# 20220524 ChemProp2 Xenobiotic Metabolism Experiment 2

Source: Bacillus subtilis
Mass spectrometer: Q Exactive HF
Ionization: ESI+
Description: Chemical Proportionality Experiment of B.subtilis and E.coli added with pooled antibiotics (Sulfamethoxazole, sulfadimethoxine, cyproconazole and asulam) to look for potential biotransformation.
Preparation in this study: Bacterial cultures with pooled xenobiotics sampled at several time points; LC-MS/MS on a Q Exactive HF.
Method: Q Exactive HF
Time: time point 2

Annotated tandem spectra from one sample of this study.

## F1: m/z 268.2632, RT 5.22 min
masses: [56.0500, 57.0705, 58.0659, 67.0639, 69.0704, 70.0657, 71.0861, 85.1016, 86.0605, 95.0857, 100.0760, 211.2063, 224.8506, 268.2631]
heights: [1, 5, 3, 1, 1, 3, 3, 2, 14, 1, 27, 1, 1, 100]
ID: The ion is C17H34NO+. (p = 1.00).
Peaks:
  57.0705: C4H9+
  58.0659: C3H8N+
  70.0657: C4H8N+
  71.0861: C5H11+
  85.1016: C6H13+
  86.0605: C4H8NO+
  100.0760: C5H10NO+
  268.2631: precursor

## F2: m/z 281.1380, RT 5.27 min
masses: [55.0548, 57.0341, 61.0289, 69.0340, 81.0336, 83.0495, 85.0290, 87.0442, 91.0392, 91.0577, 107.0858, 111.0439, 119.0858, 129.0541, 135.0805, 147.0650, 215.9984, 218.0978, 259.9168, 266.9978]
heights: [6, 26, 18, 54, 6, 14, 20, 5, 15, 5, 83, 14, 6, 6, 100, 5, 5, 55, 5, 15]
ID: The ion is C15H21O5+. (p = 1.00).
Peaks:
  55.0548: C4H7+
  57.0341: C3H5O+
  61.0289: C2H5O2+
  69.0340: C4H5O+
  81.0336: C5H5O+
  83.0495: C5H7O+
  85.0290: C4H5O2+
  87.0442: C4H7O2+
  91.0392: C3H7O3+
  107.0858: C8H11+
  111.0439: C6H7O2+
  119.0858: C9H11+
  129.0541: C6H9O3+
  135.0805: C9H11O+
  147.0650: C6H11O4+
Structure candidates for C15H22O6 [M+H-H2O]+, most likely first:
  Cc1ccc(C2OC(CO)C(O)C(C(O)CO)O2)cc1C: 0.27
  Cc1ccc(C2OCC(O)C(C(O)C(O)CO)O2)cc1C: 0.09
  Cc1ccc(C2OCC(O)C(C(O)C(O)CO)O2)c(C)c1: 0.07
  none of these: 0.57

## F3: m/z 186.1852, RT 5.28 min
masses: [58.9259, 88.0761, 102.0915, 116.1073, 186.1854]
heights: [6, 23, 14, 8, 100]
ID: Ion C11H24NO+, likely [M+H]+ of C11H23NO; structure open. (p = 1.00).
Peaks:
  88.0761: C4H10NO+ (loss of C7H14)
  102.0915: C5H12NO+ (loss of C6H12)
  116.1073: C6H14NO+ (loss of C5H10)
  186.1854: precursor
Structure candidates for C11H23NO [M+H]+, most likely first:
  undecanamide, CCCCCCCCCCC(N)=O: 0.12
  N-methyldecanamide, CCCCCCCCCC(=O)NC: 0.05
  none of these: 0.83

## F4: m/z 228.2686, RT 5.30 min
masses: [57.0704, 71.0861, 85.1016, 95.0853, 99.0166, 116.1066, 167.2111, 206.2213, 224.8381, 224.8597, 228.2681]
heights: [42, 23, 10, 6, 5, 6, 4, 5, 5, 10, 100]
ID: The ion is C15H34N+. Class: Organonitrogen compounds. (p = 1.00).
Peaks:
  57.0704: C4H9+
  71.0861: C5H11+
  85.1016: C6H13+
  228.2681: precursor

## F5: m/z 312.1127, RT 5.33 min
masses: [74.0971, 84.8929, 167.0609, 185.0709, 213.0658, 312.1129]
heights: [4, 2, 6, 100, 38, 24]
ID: Ion C20H14N3O+, likely [M+H]+ of C20H13N3O; structure open. (p = 0.99).
Peaks:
  167.0609: C11H7N2+
  185.0709: C11H9N2O+
  312.1129: precursor
Structure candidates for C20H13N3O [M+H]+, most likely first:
  (1H-Indol-3-yl)(9H-pyrido[3,4-b]indol-1-yl)methanone, O=C(c1c[nH]c2ccccc12)c1nccc2c1[nH]c1ccccc12: 0.16
  Marinoquinoline F, O=C(c1c[nH]c2ccccc12)c1nc2ccccc2c2cc[nH]c12: 0.10
  none of these: 0.74

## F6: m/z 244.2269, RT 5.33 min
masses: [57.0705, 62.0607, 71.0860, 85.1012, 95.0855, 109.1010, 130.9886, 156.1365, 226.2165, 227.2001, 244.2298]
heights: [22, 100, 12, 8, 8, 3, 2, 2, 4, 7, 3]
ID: N-lauroylethanolamine, CCCCCCCCCCCC(=O)NCCO or a close isomer (C14H29NO2, [M+H]+). Class: Organonitrogen compounds. (p = 0.92).
Peaks:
  57.0705: C4H9+
  62.0607: C2H8NO+
  71.0860: C5H11+
  85.1012: C6H13+
  95.0855: C7H11+
  227.2001: C14H27O2+ (loss of NH3)
  244.2298: precursor
Structure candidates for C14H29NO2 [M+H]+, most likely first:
  N-lauroylethanolamine, CCCCCCCCCCCC(=O)NCCO: 0.92
  none of these: 0.08

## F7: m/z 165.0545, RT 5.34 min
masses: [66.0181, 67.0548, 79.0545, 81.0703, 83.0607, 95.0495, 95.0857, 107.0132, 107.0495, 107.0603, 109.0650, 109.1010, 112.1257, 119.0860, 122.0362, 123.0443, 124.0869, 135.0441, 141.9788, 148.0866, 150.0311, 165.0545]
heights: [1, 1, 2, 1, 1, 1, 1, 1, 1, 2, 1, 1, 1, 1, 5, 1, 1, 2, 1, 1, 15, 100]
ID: No confident match or formula.

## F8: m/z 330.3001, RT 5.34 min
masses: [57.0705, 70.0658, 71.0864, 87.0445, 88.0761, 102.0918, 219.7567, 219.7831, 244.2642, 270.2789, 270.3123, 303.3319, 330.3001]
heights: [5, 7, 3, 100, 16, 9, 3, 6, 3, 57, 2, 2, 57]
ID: The ion is C19H40NO3+. (p = 0.98).
Peaks:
  57.0705: C4H9+
  70.0658: C4H8N+
  87.0445: C4H7O2+
  88.0761: C4H10NO+
  102.0918: C5H12NO+
  270.2789: C17H36NO+ (loss of C2H4O2)
  330.3001: precursor
Structure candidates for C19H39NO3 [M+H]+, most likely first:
  CCCCCCCCCCCCCN(CCO)CCOC(C)=O (in silico): 0.14
  none of these: 0.86

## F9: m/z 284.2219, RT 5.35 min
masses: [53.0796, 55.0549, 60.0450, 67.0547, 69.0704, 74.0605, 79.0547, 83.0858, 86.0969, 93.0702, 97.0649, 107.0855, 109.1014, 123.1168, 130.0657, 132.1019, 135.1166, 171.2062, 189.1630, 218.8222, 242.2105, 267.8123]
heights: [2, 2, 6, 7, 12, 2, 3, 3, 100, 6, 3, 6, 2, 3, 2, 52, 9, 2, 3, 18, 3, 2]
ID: Ion C16H30NO3+, likely [M+H]+ of C16H29NO3; structure open. (p = 0.71).
Peaks:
  60.0450: C2H6NO+
  67.0547: C5H7+
  69.0704: C5H9+
  86.0969: C5H12N+
  93.0702: C7H9+
  107.0855: C8H11+
  132.1019: C6H14NO2+
  135.1166: C10H15+

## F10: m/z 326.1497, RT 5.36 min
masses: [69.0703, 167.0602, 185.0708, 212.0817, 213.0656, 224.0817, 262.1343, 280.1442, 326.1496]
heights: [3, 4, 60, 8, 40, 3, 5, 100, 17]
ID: Ion C18H20N3O3+, likely [M+H]+ of C18H19N3O3; structure open. (p = 1.00).
Peaks:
  185.0708: C11H9N2O+
  212.0817: C12H10N3O+
  213.0656: C12H9N2O2+
  262.1343: C17H16N3+ (loss of CH2O2 + H2O)
  280.1442: C17H18N3O+ (loss of CH2O2)
  326.1496: precursor
Structure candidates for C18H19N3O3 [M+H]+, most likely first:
  CCC(C)C(NC(=O)c1cc2c(cn1)[nH]c1ccccc12)C(=O)O: 0.05
  CC(C)CC(NC(=O)c1nccc2c1[nH]c1ccccc12)C(=O)O (in silico): 0.04
  CC(C)CC(NC(=O)c1cc2c(cn1)[nH]c1ccccc12)C(=O)O: 0.03
  none of these: 0.88

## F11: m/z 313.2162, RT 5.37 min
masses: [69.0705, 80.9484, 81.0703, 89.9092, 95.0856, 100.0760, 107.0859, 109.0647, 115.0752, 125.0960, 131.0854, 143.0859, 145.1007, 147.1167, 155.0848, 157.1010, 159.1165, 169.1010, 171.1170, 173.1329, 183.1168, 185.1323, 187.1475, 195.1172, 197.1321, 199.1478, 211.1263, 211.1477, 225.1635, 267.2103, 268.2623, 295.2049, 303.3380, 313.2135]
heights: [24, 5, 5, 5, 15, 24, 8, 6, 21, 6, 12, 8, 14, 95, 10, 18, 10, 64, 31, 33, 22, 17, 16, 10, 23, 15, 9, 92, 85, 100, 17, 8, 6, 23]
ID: The ion is C21H29O2+. (p = 1.00).
Peaks:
  69.0705: C5H9+
  81.0703: C6H9+
  95.0856: C7H11+
  107.0859: C8H11+
  109.0647: C7H9O+
  115.0752: C6H11O2+
  125.0960: C8H13O+
  131.0854: C10H11+
  143.0859: C11H11+
  145.1007: C11H13+
  147.1167: C11H15+
  155.0848: C12H11+
  157.1010: C12H13+
  159.1165: C12H15+
  169.1010: C13H13+
  171.1170: C13H15+
  173.1329: C13H17+
  183.1168: C14H15+
  185.1323: C14H17+
  187.1475: C14H19+
  195.1172: C15H15+
  197.1321: C15H17+
  199.1478: C15H19+
  211.1477: C16H19+
  225.1635: C17H21+ (loss of C4H8O2)
  267.2103: C20H27+ (loss of CH2O2)
  295.2049: C21H27O+ (loss of H2O)
  313.2135: precursor

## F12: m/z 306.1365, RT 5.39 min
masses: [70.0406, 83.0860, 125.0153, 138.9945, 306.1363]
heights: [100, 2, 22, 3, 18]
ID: Ion C16H21ClN3O+, likely [M+H]+ of C16H20ClN3O; structure open. (p = 0.99).
Peaks:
  125.0153: C7H6Cl+
  306.1363: precursor
Structure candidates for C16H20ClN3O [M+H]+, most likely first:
  CC(C)(C1CC1)C(O)(Cn1cncn1)c1ccc(Cl)cc1: 0.20
  none of these: 0.80

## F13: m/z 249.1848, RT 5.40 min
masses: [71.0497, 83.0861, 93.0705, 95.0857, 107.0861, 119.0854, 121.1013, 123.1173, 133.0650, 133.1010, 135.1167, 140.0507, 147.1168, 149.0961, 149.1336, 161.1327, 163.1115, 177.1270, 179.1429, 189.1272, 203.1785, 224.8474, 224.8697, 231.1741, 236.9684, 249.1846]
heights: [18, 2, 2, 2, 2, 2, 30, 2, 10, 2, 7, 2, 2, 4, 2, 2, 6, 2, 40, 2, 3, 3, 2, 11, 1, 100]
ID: The ion is C16H25O2+. (p = 0.99).
Peaks:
  71.0497: C4H7O+
  83.0861: C6H11+
  95.0857: C7H11+
  107.0861: C8H11+
  119.0854: C9H11+
  121.1013: C9H13+
  123.1173: C9H15+
  133.0650: C9H9O+
  133.1010: C10H13+
  135.1167: C10H15+
  149.0961: C10H13O+
  161.1327: C12H17+ (loss of C4H8O2)
  163.1115: C11H15O+ (loss of C5H10O)
  177.1270: C12H17O+ (loss of C4H8O)
  179.1429: C12H19O+ (loss of C4H6O)
  189.1272: C13H17O+ (loss of C3H8O)
  231.1741: C16H23O+ (loss of H2O)
  249.1846: precursor

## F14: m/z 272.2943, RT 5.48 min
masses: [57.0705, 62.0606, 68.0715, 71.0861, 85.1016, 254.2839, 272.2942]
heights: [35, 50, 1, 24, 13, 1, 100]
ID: Ion C17H38NO+, likely [M+H]+ of C17H37NO; structure open. (p = 0.99).
Peaks:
  57.0705: C4H9+
  62.0606: C2H8NO+
  71.0861: C5H11+
  85.1016: C6H13+
  272.2942: precursor
Structure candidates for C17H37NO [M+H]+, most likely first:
  CCCCCCCCCCCCCC(C)NCCO (in silico): 0.12
  2-pentadecoxyethanamine, CCCCCCCCCCCCCCCOCCN: 0.10
  none of these: 0.78

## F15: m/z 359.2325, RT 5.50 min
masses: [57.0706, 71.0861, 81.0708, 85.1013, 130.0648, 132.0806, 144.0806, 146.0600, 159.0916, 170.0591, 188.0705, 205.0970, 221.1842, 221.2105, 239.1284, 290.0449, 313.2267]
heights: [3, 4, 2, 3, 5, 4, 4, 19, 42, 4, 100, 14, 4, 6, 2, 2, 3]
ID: [M+H]+, C21H30N2O3, C(CCCCC)CCCC(=O)NC(Cc1c[nH]c2ccccc12)C(=O)O, C10:0 N-Acyl Tryptophan [level 2].
Peaks:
  81.0708: C6H9+
  85.1013: C6H13+ from *CCCCCC
  130.0648: C9H8N+ indolylmethyl (quinolinium)
  132.0806: C9H10N+ from *Cc1c[nH]c2ccccc12
  144.0806: C10H10N+
  146.0600: C9H8NO+
  159.0916: C10H11N2+ tryptophan immonium
  170.0591: C11H8NO+
  188.0705: C11H10NO2+ from *C(Cc1c[nH]c2ccccc12)C(=O)O
  205.0970: C11H13N2O2+ from *NC(Cc1c[nH]c2ccccc12)C(=O)O
  313.2267: C20H29N2O+ (loss of CH2O2)

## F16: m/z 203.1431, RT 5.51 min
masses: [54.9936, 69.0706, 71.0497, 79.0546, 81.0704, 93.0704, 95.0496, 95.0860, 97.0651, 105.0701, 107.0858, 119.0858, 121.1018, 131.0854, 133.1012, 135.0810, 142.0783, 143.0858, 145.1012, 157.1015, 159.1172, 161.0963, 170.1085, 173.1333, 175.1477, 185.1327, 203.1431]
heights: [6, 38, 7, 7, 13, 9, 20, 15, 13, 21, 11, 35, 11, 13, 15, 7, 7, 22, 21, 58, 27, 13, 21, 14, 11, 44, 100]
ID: The ion is C14H19O+. (p = 1.00).
Peaks:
  69.0706: C5H9+
  71.0497: C4H7O+
  79.0546: C6H7+
  81.0704: C6H9+
  93.0704: C7H9+
  95.0496: C6H7O+
  95.0860: C7H11+
  97.0651: C6H9O+
  105.0701: C8H9+ (loss of C6H10O)
  107.0858: C8H11+ (loss of C6H8O)
  119.0858: C9H11+ (loss of C5H8O)
  121.1018: C9H13+ (loss of C5H6O)
  131.0854: C10H11+ (loss of C4H8O)
  133.1012: C10H13+ (loss of C4H6O)
  135.0810: C9H11O+ (loss of C5H8)
  142.0783: C11H10+•
  143.0858: C11H11+ (loss of C3H8O)
  145.1012: C11H13+ (loss of C3H6O)
  157.1015: C12H13+ (loss of C2H6O)
  159.1172: C12H15+ (loss of C2H4O)
  161.0963: C11H13O+ (loss of C3H6)
  170.1085: C13H14+•
  173.1333: C13H17+ (loss of CH2O)
  175.1477: C13H19+ (loss of CO)
  185.1327: C14H17+ (loss of H2O)
  203.1431: precursor

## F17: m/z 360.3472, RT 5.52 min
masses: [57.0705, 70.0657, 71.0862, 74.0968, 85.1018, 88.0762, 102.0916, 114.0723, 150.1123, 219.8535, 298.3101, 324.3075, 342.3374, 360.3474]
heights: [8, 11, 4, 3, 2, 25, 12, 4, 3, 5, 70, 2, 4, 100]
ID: Ion C21H46NO3+, likely [M+H]+ of C21H45NO3; structure open. (p = 0.98).
Peaks:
  57.0705: C4H9+
  70.0657: C4H8N+
  71.0862: C5H11+
  88.0762: C4H10NO+
  102.0916: C5H12NO+
  298.3101: C19H40NO+ (loss of C2H6O2)
  342.3374: C21H44NO2+ (loss of H2O)
  360.3474: precursor
Structure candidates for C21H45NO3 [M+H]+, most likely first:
  CCCCCCCCCCCCCCCN(CCO)CCOCCO (in silico): 0.22
  none of these: 0.78

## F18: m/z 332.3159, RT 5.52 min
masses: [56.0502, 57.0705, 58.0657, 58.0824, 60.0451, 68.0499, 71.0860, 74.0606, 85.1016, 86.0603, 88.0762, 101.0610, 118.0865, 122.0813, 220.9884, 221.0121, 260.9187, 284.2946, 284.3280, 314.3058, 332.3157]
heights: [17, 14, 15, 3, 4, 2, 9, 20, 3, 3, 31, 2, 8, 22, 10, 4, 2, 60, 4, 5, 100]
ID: The ion is C19H42NO3+. (p = 0.97).
Peaks:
  56.0502: C3H6N+
  57.0705: C4H9+
  58.0657: C3H8N+
  60.0451: C2H6NO+
  71.0860: C5H11+
  74.0606: C3H8NO+
  85.1016: C6H13+
  86.0603: C4H8NO+
  88.0762: C4H10NO+
  118.0865: C5H12NO2+
  122.0813: C4H12NO3+
  284.2946: C18H38NO+ (loss of CH4O2)
  314.3058: C19H40NO2+ (loss of H2O)
  332.3157: precursor
